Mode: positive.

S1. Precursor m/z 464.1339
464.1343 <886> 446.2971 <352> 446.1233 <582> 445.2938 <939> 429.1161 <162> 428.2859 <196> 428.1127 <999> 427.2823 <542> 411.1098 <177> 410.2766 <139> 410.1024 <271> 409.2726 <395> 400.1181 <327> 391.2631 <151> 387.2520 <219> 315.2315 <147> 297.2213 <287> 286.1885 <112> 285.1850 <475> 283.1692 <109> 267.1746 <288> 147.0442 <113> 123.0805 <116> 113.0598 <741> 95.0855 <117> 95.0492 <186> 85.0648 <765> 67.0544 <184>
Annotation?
C25H22NO8+; most likely C25H21NO8 as [M+H]+. No structure assigned. (p = 0.95). Observed at 308 s.
Ranked candidates for C25H21NO8 [M+H]+: Cc1cc2cc3c(c(O)c2c(=O)[nH]1)-c1c(c(O)c2oc4c(c(=O)c2c1O)C(O)CCC4O)CC3 (in silico): 0.05; COc1c2c(c(O)c3c(=O)c4c(oc13)C(O)CCC4O)-c1c(cc3cc[nH]c(=O)c3c1O)CC2 (in silico): 0.05; other: 0.90
Annotated peaks: 67.0544 C5H7+; 85.0648 C5H9O+; 95.0492 C6H7O+; 95.0855 C7H11+; 113.0598 C6H9O2+; 123.0805 C8H11O+; 147.0442 C9H7O2+; 400.1181 C24H18NO5+ (CH2O2 + H2O lost); 410.1024 C25H16NO5+ (3 H2O lost); 411.1098 C25H17NO5+•; 428.1127 C25H18NO6+ (2 H2O lost); 446.1233 C25H20NO7+ (H2O lost); 464.1343 C25H22NO8+ (precursor)

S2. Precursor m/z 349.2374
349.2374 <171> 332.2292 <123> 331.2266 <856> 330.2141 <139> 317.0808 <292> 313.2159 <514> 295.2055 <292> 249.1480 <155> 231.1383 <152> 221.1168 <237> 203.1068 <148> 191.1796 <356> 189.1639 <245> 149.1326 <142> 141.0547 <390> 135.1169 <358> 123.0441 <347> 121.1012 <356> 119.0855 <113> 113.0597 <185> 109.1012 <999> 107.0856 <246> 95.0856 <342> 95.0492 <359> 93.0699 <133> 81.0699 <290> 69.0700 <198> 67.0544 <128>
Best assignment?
The ion is C21H33O4+. Likely class: Prenol lipids. (p = 1.00). Observed at 309 s.
Annotated peaks: 67.0544 C5H7+; 69.0700 C5H9+; 81.0699 C6H9+; 93.0699 C7H9+; 95.0492 C6H7O+; 95.0856 C7H11+; 107.0856 C8H11+; 109.1012 C8H13+; 113.0597 C6H9O2+; 119.0855 C9H11+; 123.0441 C7H7O2+; 135.1169 C10H15+; 141.0547 C7H9O3+; 149.1326 C11H17+; 189.1639 C14H21+; 191.1796 C14H23+; 203.1068 C13H15O2+; 221.1168 C13H17O3+; 231.1383 C15H19O2+; 249.1480 C15H21O3+; 295.2055 C21H27O+ (3 H2O lost); 313.2159 C21H29O2+ (2 H2O lost); 331.2266 C21H31O3+ (H2O lost); 349.2374 C21H33O4+ (precursor)

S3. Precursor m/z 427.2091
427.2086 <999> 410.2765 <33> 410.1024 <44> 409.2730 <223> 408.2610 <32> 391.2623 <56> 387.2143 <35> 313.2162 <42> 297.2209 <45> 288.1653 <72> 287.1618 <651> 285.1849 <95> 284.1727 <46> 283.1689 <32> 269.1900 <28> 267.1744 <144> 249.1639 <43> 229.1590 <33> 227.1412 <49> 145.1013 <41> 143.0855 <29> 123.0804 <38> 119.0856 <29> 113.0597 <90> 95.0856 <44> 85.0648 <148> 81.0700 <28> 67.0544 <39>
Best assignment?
C23H32NaO6+; most likely C23H32O6 as [M+Na]+. No structure assigned. (p = 0.94). Observed at 309 s.
Annotated peaks: 67.0544 C5H7+; 81.0700 C6H9+; 85.0648 C5H9O+; 95.0856 C7H11+; 113.0597 C6H9O2+; 119.0856 C9H11+; 123.0804 C8H11O+; 143.0855 C11H11+; 145.1013 C11H13+; 227.1412 C14H20NaO+; 229.1590 C16H21O+; 249.1639 C19H21+; 267.1744 C19H23O+; 269.1900 C19H25O+; 283.1689 C19H23O2+; 285.1849 C19H25O2+; 287.1618 C16H24NaO3+; 297.2209 C21H29O+; 313.2162 C21H29O2+; 427.2086 C23H32NaO6+ (precursor)

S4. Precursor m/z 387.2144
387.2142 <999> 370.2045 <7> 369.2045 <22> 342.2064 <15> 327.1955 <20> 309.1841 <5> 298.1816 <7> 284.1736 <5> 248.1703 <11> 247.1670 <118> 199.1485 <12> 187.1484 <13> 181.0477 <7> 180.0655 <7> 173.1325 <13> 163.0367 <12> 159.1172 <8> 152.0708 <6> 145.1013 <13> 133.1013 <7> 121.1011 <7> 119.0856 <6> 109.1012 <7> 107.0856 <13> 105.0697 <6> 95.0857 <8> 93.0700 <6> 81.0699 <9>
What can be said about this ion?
C21H32NaO5+; most likely C21H32O5 as [M+Na]+. No structure assigned. (p = 0.93). Observed at 310 s.
Annotated peaks: 81.0699 C6H9+; 93.0700 C7H9+; 95.0857 C7H11+; 105.0697 C8H9+; 107.0856 C8H11+; 109.1012 C8H13+; 119.0856 C9H11+; 133.1013 C10H13+; 145.1013 C11H13+; 159.1172 C12H15+; 163.0367 C7H8NaO3+; 173.1325 C13H17+; 181.0477 C7H10NaO4+; 187.1484 C14H19+; 199.1485 C15H19+; 247.1670 C14H24NaO2+; 309.1841 C21H25O2+ (H7NaO3 lost); 327.1955 C21H27O3+ (H5NaO2 lost); 369.2045 C21H30NaO4+ (H2O lost); 387.2142 C21H32NaO5+ (precursor)

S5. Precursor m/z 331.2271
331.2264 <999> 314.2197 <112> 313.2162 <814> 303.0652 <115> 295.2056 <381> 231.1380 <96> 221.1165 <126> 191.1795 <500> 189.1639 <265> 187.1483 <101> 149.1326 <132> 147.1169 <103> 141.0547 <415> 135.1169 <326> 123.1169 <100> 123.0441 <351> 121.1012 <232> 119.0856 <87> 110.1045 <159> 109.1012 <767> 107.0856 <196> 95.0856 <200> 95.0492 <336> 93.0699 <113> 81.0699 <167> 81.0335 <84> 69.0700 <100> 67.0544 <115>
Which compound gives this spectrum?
The ion is C21H31O3+. (p = 1.00). Observed at 311 s.
Annotated peaks: 67.0544 C5H7+; 69.0700 C5H9+; 81.0335 C5H5O+; 81.0699 C6H9+; 93.0699 C7H9+; 95.0492 C6H7O+; 95.0856 C7H11+; 107.0856 C8H11+; 109.1012 C8H13+; 119.0856 C9H11+; 123.0441 C7H7O2+; 123.1169 C9H15+; 135.1169 C10H15+; 141.0547 C7H9O3+; 147.1169 C11H15+; 149.1326 C11H17+; 187.1483 C14H19+; 189.1639 C14H21+; 191.1795 C14H23+; 221.1165 C13H17O3+; 231.1380 C15H19O2+; 295.2056 C21H27O+ (2 H2O lost); 313.2162 C21H29O2+ (H2O lost); 331.2264 C21H31O3+ (precursor)

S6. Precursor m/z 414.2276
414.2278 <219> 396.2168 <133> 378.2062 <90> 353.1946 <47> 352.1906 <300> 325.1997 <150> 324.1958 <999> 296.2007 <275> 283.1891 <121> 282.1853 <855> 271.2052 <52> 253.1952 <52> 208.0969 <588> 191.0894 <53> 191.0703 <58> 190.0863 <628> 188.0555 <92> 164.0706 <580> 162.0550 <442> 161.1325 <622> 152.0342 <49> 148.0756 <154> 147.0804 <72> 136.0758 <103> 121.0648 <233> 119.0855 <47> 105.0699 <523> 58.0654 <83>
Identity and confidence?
The ion is C24H32NO5+. (p = 0.99). Observed at 312 s.
Annotated peaks: 58.0654 C3H8N+; 105.0699 C8H9+; 119.0855 C9H11+; 121.0648 C8H9O+; 136.0758 C8H10NO+; 147.0804 C10H11O+; 148.0756 C9H10NO+; 152.0342 C7H6NO3+; 161.1325 C12H17+; 162.0550 C9H8NO2+; 164.0706 C9H10NO2+; 188.0555 C7H10NO5+; 190.0863 C11H12NO2+; 191.0703 C11H11O3+; 208.0969 C11H14NO3+; 253.1952 C19H25+; 271.2052 C19H27O+; 282.1853 C19H24NO+; 296.2007 C20H26NO+; 324.1958 C21H26NO2+ (C3H6O3 lost); 352.1906 C22H26NO3+ (C2H6O2 lost); 378.2062 C24H28NO3+ (2 H2O lost); 396.2168 C24H30NO4+ (H2O lost); 414.2278 C24H32NO5+ (precursor)

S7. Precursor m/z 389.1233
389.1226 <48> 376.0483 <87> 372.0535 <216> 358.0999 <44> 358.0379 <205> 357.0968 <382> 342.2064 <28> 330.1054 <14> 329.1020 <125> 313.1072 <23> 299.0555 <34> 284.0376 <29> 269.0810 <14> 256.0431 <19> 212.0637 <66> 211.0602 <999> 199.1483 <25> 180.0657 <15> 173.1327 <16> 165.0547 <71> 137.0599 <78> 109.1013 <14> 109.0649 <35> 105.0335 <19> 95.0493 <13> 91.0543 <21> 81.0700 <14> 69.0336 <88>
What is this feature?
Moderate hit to 3-O-methylfunicone, CC=Cc1occ(C(=O)c2c(OC)cc(OC)cc2C(=O)OC)c(=O)c1OC; C20H20O8 as [M+H]+. The formula is firmer than the structure. Observed at 312 s.
Annotated peaks: 69.0336 C4H5O+; 91.0543 C7H7+; 95.0493 C6H7O+; 105.0335 C7H5O+; 109.0649 C7H9O+; 137.0599 C8H9O2+; 165.0547 C9H9O3+; 211.0602 C10H11O5+; 269.0810 C16H13O4+; 299.0555 C16H11O6+ (C4H10O2 lost); 313.1072 C18H17O5+ (C2H4O3 lost); 329.1020 C18H17O6+ (C2H4O2 lost); 357.0968 C19H17O7+ (CH4O lost); 389.1226 C20H21O8+ (precursor)

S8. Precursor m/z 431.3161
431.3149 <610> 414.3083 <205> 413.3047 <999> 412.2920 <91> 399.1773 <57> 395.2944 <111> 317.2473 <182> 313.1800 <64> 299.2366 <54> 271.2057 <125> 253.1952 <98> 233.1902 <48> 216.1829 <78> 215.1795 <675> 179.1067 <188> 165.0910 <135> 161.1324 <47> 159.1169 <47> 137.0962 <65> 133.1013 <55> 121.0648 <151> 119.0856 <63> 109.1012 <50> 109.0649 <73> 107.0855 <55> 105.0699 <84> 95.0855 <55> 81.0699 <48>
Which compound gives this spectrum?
The ion is C27H43O4+. (p = 1.00). Observed at 312 s.
Annotated peaks: 81.0699 C6H9+; 95.0855 C7H11+; 105.0699 C8H9+; 107.0855 C8H11+; 109.0649 C7H9O+; 109.1012 C8H13+; 119.0856 C9H11+; 121.0648 C8H9O+; 133.1013 C10H13+; 137.0962 C9H13O+; 159.1169 C12H15+; 161.1324 C12H17+; 165.0910 C10H13O2+; 179.1067 C11H15O2+; 215.1795 C16H23+; 233.1902 C16H25O+; 253.1952 C19H25+; 271.2057 C19H27O+; 299.2366 C21H31O+; 317.2473 C21H33O2+; 395.2944 C27H39O2+ (2 H2O lost); 413.3047 C27H41O3+ (H2O lost); 431.3149 C27H43O4+ (precursor)

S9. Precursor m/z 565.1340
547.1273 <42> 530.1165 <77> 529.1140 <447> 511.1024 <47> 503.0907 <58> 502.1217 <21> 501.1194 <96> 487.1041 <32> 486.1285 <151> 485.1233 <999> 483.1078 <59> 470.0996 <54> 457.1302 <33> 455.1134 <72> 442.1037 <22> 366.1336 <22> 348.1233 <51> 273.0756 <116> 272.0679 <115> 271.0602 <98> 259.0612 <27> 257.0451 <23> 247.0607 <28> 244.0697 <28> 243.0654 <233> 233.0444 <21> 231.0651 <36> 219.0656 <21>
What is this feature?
C29H25O12+; most likely C29H24O12 as [M+H]+. No structure assigned. (p = 0.99). Observed at 313 s.
Ranked candidates for C29H24O12 [M+H]+: COc1cc(O)c(C(=O)O)c(-c2c(C)cc(O)c(O)c2-c2c(O)c(O)cc(C)c2-c2cc(O)cc(O)c2C(=O)O)c1 (in silico): 0.13; other: 0.87
Annotated peaks: 243.0654 C14H11O4+; 271.0602 C15H11O5+; 272.0679 C15H12O5+•; 273.0756 C15H13O5+; 455.1134 C27H19O7+; 483.1078 C28H19O8+ (CH6O4 lost); 485.1233 C28H21O8+ (CH4O4 lost); 501.1194 C28H21O9+ (CH2O2 + H2O lost); 511.1024 C29H19O9+ (3 H2O lost); 529.1140 C29H21O10+ (2 H2O lost)

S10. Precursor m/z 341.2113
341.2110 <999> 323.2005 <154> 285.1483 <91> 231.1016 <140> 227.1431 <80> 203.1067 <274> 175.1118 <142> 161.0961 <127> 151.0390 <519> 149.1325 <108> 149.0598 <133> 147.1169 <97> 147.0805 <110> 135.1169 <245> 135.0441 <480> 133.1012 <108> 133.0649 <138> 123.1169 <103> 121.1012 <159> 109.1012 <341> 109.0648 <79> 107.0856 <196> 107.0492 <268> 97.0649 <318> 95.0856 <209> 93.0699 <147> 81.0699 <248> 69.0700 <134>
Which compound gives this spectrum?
The ion is C22H29O3+. (p = 1.00). Observed at 313 s.
Annotated peaks: 69.0700 C5H9+; 81.0699 C6H9+; 93.0699 C7H9+; 95.0856 C7H11+; 97.0649 C6H9O+; 107.0492 C7H7O+; 107.0856 C8H11+; 109.0648 C7H9O+; 109.1012 C8H13+; 123.1169 C9H15+; 133.0649 C9H9O+; 133.1012 C10H13+; 135.0441 C8H7O2+; 135.1169 C10H15+; 147.0805 C10H11O+; 147.1169 C11H15+; 149.0598 C9H9O2+; 149.1325 C11H17+; 151.0390 C8H7O3+; 161.0961 C11H13O+; 175.1118 C12H15O+; 203.1067 C13H15O2+; 227.1431 C16H19O+; 231.1016 C14H15O3+; 285.1483 C18H21O3+ (C4H8 lost); 323.2005 C22H27O2+ (H2O lost); 341.2110 C22H29O3+ (precursor)

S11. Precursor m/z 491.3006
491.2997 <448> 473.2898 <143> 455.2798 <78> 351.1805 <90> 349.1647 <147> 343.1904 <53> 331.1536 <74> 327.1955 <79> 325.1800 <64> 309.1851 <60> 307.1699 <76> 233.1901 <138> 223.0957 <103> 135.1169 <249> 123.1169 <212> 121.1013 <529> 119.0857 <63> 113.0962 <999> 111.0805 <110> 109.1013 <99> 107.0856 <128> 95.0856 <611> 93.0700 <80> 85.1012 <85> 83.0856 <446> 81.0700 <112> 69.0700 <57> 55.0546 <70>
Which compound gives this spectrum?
The ion is C28H43O7+. (p = 0.93). Observed at 313 s.
Annotated peaks: 55.0546 C4H7+; 69.0700 C5H9+; 81.0700 C6H9+; 83.0856 C6H11+; 85.1012 C6H13+; 93.0700 C7H9+; 95.0856 C7H11+; 107.0856 C8H11+; 109.1013 C8H13+; 111.0805 C7H11O+; 113.0962 C7H13O+; 119.0857 C9H11+; 123.1169 C9H15+; 135.1169 C10H15+; 223.0957 C12H15O4+; 233.1901 C16H25O+; 327.1955 C21H27O3+; 331.1536 C19H23O5+; 343.1904 C21H27O4+; 349.1647 C19H25O6+; 351.1805 C19H27O6+; 455.2798 C28H39O5+ (2 H2O lost); 473.2898 C28H41O6+ (H2O lost); 491.2997 C28H43O7+ (precursor)

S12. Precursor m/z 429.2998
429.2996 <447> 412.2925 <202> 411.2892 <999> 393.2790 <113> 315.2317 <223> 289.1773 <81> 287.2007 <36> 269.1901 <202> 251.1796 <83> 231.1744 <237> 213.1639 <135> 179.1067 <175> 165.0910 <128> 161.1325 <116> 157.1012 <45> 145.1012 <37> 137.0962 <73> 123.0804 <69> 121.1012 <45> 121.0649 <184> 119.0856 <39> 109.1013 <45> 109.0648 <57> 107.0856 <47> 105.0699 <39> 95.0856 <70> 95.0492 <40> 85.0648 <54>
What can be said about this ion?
The ion is C27H41O4+. (p = 1.00). Observed at 314 s.
Annotated peaks: 85.0648 C5H9O+; 95.0856 C7H11+; 107.0856 C8H11+; 109.0648 C7H9O+; 109.1013 C8H13+; 121.0649 C8H9O+; 123.0804 C8H11O+; 137.0962 C9H13O+; 157.1012 C12H13+; 161.1325 C12H17+; 165.0910 C10H13O2+; 179.1067 C11H15O2+; 213.1639 C16H21+; 231.1744 C16H23O+; 251.1796 C19H23+; 269.1901 C19H25O+; 315.2317 C21H31O2+; 393.2790 C27H37O2+ (2 H2O lost); 411.2892 C27H39O3+ (H2O lost); 429.2996 C27H41O4+ (precursor)

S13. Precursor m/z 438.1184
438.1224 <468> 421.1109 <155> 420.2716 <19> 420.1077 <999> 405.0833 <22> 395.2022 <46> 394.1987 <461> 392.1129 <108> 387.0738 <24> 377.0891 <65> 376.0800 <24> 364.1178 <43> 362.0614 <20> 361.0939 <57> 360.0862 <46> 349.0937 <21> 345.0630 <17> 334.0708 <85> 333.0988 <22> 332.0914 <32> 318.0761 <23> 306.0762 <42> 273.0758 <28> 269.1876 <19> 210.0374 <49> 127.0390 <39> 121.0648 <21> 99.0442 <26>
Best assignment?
C23H20NO8+; most likely C23H19NO8 as [M+H]+. No structure assigned. (p = 0.96). Observed at 315 s.
Annotated peaks: 306.0762 C18H12NO4+; 334.0708 C19H12NO5+; 360.0862 C21H14NO5+ (C2H6O3 lost); 364.1178 C21H18NO5+ (C2H2O3 lost); 392.1129 C22H18NO6+ (CH2O2 lost); 420.1077 C23H18NO7+ (H2O lost); 438.1224 C23H20NO8+ (precursor)

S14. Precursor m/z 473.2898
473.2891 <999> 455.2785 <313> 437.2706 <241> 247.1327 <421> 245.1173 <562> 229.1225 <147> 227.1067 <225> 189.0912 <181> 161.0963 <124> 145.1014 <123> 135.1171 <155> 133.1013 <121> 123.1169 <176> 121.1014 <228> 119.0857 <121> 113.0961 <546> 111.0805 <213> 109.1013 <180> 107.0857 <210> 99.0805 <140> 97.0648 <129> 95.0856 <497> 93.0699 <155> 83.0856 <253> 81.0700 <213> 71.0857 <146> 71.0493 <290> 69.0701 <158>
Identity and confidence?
Best ion formula, uncertain: C28H41O6+. (p = 0.78). Observed at 315 s.
Annotated peaks: 69.0701 C5H9+; 71.0493 C4H7O+; 71.0857 C5H11+; 81.0700 C6H9+; 83.0856 C6H11+; 93.0699 C7H9+; 95.0856 C7H11+; 97.0648 C6H9O+; 99.0805 C6H11O+; 107.0857 C8H11+; 109.1013 C8H13+; 111.0805 C7H11O+; 113.0961 C7H13O+; 119.0857 C9H11+; 123.1169 C9H15+; 133.1013 C10H13+; 135.1171 C10H15+; 145.1014 C11H13+; 161.0963 C11H13O+; 189.0912 C12H13O2+; 227.1067 C15H15O2+; 229.1225 C15H17O2+; 245.1173 C15H17O3+; 247.1327 C15H19O3+; 455.2785 C28H39O5+ (H2O lost); 473.2891 C28H41O6+ (precursor)

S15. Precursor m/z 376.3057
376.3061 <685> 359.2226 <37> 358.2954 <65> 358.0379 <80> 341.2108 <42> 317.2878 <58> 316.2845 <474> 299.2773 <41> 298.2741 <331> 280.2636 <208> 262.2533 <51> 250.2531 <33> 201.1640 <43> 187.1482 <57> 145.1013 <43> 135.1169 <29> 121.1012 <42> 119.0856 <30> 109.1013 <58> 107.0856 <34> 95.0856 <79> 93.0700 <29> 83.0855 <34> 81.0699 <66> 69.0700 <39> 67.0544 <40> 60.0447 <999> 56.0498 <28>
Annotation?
The ion is C20H42NO5+. (p = 1.00). Observed at 315 s.
Annotated peaks: 60.0447 C2H6NO+; 81.0699 C6H9+; 95.0856 C7H11+; 109.1013 C8H13+; 145.1013 C11H13+; 187.1482 C14H19+; 201.1640 C15H21+; 262.2533 C18H32N+; 280.2636 C18H34NO+ (C2H8O4 lost); 298.2741 C18H36NO2+ (C2H6O3 lost); 316.2845 C18H38NO3+ (C2H4O2 lost); 358.2954 C20H40NO4+ (H2O lost); 376.3061 C20H42NO5+ (precursor)

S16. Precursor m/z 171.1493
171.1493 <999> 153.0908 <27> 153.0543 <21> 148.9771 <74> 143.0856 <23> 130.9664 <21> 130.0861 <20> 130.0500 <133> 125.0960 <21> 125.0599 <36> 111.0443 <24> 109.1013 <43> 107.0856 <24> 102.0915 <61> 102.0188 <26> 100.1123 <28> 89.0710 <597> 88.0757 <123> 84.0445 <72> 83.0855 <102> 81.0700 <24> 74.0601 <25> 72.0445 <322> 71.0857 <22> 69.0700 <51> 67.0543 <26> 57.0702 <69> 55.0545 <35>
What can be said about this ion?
C9H19N2O+; most likely C9H18N2O as [M+H]+. No structure assigned. (p = 0.92). Observed at 315 s.
Ranked candidates for C9H18N2O [M+H]+: 3-Cyclohexyl-1,1-dimethylurea, CN(C)C(=O)NC1CCCCC1: 0.14; other: 0.86
Annotated peaks: 55.0545 C4H7+; 57.0702 C4H9+; 67.0543 C5H7+; 69.0700 C5H9+; 72.0445 C3H6NO+ (C6H13N lost); 74.0601 C3H8NO+ (C6H11N lost); 83.0855 C6H11+ (C3H8N2O lost); 84.0445 C4H6NO+ (C5H13N lost); 88.0757 C4H10NO+ (C5H9N lost); 89.0710 C3H9N2O+ (C6H10 lost); 100.1123 C6H14N+ (C3H5NO lost); 102.0915 C5H12NO+ (C4H7N lost); 109.1013 C8H13+ (CH6N2O lost); 171.1493 C9H19N2O+ (precursor)

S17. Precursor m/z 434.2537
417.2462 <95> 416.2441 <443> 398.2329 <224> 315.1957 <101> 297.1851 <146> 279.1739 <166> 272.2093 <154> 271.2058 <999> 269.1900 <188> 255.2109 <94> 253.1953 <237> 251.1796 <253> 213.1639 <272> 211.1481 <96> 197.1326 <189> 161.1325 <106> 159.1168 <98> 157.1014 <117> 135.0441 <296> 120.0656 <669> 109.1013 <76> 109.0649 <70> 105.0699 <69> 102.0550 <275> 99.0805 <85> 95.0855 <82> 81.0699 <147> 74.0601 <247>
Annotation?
C24H36NO6+; most likely C24H35NO6 as [M+H]+. No structure assigned. (p = 0.89). Observed at 316 s.
Annotated peaks: 74.0601 C3H8NO+; 81.0699 C6H9+; 95.0855 C7H11+; 99.0805 C6H11O+; 102.0550 C4H8NO2+; 105.0699 C8H9+; 109.0649 C7H9O+; 109.1013 C8H13+; 120.0656 C4H10NO3+; 135.0441 C8H7O2+; 157.1014 C12H13+; 159.1168 C12H15+; 161.1325 C12H17+; 197.1326 C15H17+; 211.1481 C16H19+; 213.1639 C16H21+; 251.1796 C19H23+; 253.1953 C19H25+; 255.2109 C19H27+; 269.1900 C19H25O+; 271.2058 C19H27O+; 297.1851 C20H25O2+; 315.1957 C20H27O3+; 398.2329 C24H32NO4+ (2 H2O lost); 416.2441 C24H34NO5+ (H2O lost)

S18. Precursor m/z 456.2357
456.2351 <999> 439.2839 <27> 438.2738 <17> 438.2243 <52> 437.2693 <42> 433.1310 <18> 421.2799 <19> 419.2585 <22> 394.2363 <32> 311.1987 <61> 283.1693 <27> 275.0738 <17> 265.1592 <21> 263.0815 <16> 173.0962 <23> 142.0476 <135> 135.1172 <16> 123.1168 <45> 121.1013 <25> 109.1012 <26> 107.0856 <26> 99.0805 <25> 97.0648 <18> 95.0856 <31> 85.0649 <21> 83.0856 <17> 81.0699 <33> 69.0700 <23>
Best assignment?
C24H35NNaO6+; most likely C24H35NO6 as [M+Na]+. No structure assigned. (p = 0.97). Observed at 317 s.
Annotated peaks: 69.0700 C5H9+; 81.0699 C6H9+; 83.0856 C6H11+; 85.0649 C5H9O+; 95.0856 C7H11+; 97.0648 C6H9O+; 99.0805 C6H11O+; 107.0856 C8H11+; 109.1012 C8H13+; 123.1168 C9H15+; 135.1172 C10H15+; 142.0476 C4H9NNaO3+; 173.0962 C12H13O+; 265.1592 C19H21O+; 283.1693 C19H23O2+; 311.1987 C19H28NaO2+; 394.2363 C23H33NNaO3+ (CH2O3 lost); 438.2243 C24H33NNaO5+ (H2O lost); 456.2351 C24H35NNaO6+ (precursor)

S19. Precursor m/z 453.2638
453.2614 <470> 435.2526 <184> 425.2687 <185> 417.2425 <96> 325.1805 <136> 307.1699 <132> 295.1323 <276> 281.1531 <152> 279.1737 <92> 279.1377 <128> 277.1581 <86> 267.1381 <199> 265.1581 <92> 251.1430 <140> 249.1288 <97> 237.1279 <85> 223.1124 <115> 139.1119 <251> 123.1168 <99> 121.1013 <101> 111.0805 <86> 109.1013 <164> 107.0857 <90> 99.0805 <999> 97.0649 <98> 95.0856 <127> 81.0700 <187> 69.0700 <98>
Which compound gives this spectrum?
The ion is C28H37O5+. (p = 0.99). Observed at 317 s.
Annotated peaks: 69.0700 C5H9+; 81.0700 C6H9+; 95.0856 C7H11+; 97.0649 C6H9O+; 99.0805 C6H11O+; 107.0857 C8H11+; 109.1013 C8H13+; 111.0805 C7H11O+; 123.1168 C9H15+; 139.1119 C9H15O+; 223.1124 C16H15O+; 237.1279 C17H17O+; 251.1430 C18H19O+; 265.1581 C19H21O+; 267.1381 C18H19O2+; 277.1581 C20H21O+; 279.1377 C19H19O2+; 279.1737 C20H23O+; 281.1531 C19H21O2+; 295.1323 C19H19O3+; 307.1699 C21H23O2+; 325.1805 C21H25O3+; 417.2425 C28H33O3+ (2 H2O lost); 425.2687 C27H37O4+ (CO lost); 435.2526 C28H35O4+ (H2O lost); 453.2614 C28H37O5+ (precursor)

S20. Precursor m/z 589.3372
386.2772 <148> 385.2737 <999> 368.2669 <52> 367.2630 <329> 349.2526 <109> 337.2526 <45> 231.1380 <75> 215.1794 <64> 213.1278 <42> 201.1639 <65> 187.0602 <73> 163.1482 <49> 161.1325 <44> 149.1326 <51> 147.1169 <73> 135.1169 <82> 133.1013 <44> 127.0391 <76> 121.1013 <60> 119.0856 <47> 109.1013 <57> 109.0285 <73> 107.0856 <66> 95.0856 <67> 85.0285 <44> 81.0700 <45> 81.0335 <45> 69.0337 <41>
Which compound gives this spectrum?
C33H49O9+; most likely C33H48O9 as [M+H]+. No structure assigned. (p = 0.91). Observed at 318 s.
Annotated peaks: 69.0337 C4H5O+; 81.0335 C5H5O+; 81.0700 C6H9+; 85.0285 C4H5O2+; 95.0856 C7H11+; 107.0856 C8H11+; 109.0285 C6H5O2+; 109.1013 C8H13+; 119.0856 C9H11+; 127.0391 C6H7O3+; 133.1013 C10H13+; 135.1169 C10H15+; 147.1169 C11H15+; 149.1326 C11H17+; 161.1325 C12H17+; 163.1482 C12H19+; 187.0602 C8H11O5+; 201.1639 C15H21+; 213.1278 C15H17O+; 215.1794 C16H23+; 231.1380 C15H19O2+; 337.2526 C24H33O+; 349.2526 C25H33O+; 367.2630 C25H35O2+; 385.2737 C25H37O3+

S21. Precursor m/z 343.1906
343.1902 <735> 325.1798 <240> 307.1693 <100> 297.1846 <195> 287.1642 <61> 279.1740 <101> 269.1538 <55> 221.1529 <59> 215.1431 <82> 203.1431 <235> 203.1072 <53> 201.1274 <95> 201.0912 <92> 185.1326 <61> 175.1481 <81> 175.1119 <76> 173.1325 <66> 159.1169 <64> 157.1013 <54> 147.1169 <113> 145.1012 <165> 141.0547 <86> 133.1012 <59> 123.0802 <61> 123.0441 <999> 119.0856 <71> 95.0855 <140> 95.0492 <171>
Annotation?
The ion is C21H27O4+. Likely class: Prenol lipids. (p = 1.00). Observed at 318 s.
Annotated peaks: 95.0492 C6H7O+; 95.0855 C7H11+; 119.0856 C9H11+; 123.0441 C7H7O2+; 123.0802 C8H11O+; 133.1012 C10H13+; 141.0547 C7H9O3+; 145.1012 C11H13+; 147.1169 C11H15+; 157.1013 C12H13+; 159.1169 C12H15+; 173.1325 C13H17+; 175.1119 C12H15O+; 175.1481 C13H19+; 185.1326 C14H17+; 201.0912 C13H13O2+; 201.1274 C14H17O+; 203.1072 C13H15O2+; 203.1431 C14H19O+; 215.1431 C15H19O+; 221.1529 C14H21O2+; 269.1538 C18H21O2+ (C3H6O2 lost); 279.1740 C20H23O+ (CH2O2 + H2O lost); 287.1642 C18H23O3+ (C3H4O lost); 297.1846 C20H25O2+ (CH2O2 lost); 307.1693 C21H23O2+ (2 H2O lost); 325.1798 C21H25O3+ (H2O lost); 343.1902 C21H27O4+ (precursor)

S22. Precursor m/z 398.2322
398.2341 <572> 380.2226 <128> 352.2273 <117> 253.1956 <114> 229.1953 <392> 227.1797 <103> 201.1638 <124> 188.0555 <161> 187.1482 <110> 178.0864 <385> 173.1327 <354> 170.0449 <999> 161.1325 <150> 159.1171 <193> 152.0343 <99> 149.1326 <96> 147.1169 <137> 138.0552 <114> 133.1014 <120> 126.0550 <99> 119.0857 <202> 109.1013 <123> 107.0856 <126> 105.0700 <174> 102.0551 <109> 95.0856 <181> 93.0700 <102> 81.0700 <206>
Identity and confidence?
The ion is C24H32NO4+. (p = 1.00). Observed at 318 s.
Annotated peaks: 81.0700 C6H9+; 93.0700 C7H9+; 95.0856 C7H11+; 102.0551 C4H8NO2+; 105.0700 C8H9+; 107.0856 C8H11+; 109.1013 C8H13+; 119.0857 C9H11+; 126.0550 C6H8NO2+; 133.1014 C10H13+; 138.0552 C7H8NO2+; 147.1169 C11H15+; 149.1326 C11H17+; 152.0343 C7H6NO3+; 159.1171 C12H15+; 161.1325 C12H17+; 170.0449 C7H8NO4+; 173.1327 C13H17+; 178.0864 C10H12NO2+; 187.1482 C14H19+; 201.1638 C15H21+; 227.1797 C17H23+; 229.1953 C17H25+; 253.1956 C19H25+; 352.2273 C23H30NO2+ (CH2O2 lost); 380.2226 C24H30NO3+ (H2O lost); 398.2341 C24H32NO4+ (precursor)

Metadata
Source: Alternaria
Mass spectrometer: Q Exactive
Sample: extract: ethyl acetate; time: 3 weeks; method: C18 reverse phase, positive ESI, Q Exactive; material: fungal culture extract
Title: Chemical and Genetic Fungal Diversity
Repository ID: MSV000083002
